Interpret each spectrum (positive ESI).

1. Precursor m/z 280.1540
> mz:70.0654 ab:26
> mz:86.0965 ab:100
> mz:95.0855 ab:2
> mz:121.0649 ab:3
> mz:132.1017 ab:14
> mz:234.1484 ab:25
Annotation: Main product ions: 234.1484 C14H20NO2+, 132.1017 C6H14NO2+, 86.0965 C5H12N+, 70.0654 C4H8N+. The ion is C15H22NO4+. Retention time: 4.2 min.

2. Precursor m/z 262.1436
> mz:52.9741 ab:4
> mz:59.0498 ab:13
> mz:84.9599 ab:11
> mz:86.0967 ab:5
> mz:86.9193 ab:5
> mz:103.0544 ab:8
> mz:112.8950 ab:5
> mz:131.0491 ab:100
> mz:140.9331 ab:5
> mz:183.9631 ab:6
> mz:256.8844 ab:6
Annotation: Assigned ions: 131.0491 C9H7O+, 59.0498 C3H7O+. The ion is C15H20NO3+. Retention time: 4.6 min.

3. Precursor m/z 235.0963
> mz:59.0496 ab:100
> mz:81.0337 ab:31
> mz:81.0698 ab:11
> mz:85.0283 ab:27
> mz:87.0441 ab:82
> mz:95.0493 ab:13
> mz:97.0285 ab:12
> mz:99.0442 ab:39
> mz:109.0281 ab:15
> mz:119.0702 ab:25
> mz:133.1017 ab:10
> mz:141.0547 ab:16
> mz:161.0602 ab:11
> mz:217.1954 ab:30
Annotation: Assigned ions: 119.0702 C5H11O3+, 99.0442 C5H7O2+, 87.0441 C4H7O2+, 85.0283 C4H5O2+, 81.0337 C5H5O+, 59.0496 C3H7O+. The ion is C13H15O4+. Retention time: 5.2 min.
Structure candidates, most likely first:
- 10-phenyl-3,6,9,11-tetraoxatricyclo[5.4.0.02,4]undecane, c1ccc(C2OCC3OCC4OC4C3O2)cc1 as [M+H]+: 8%
- 2-(methoxymethyl)-6-phenoxyoxane-3,4,5-triol, COCC1OC(Oc2ccccc2)C(O)C(O)C1O as [M+H-2H2O]+: 5%
- 6-(hydroxymethyl)-5-methoxy-2-phenoxyoxane-3,4-diol, COC1C(CO)OC(Oc2ccccc2)C(O)C1O as [M+H-2H2O]+: 5%
- not listed: 82%

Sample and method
Sample origin: Homo sapiens
Acquired on: Q Exactive
Material: saliva
Extract: 80% methanol
Time: 10:00 h
Project: SEED - Saliva Dataset
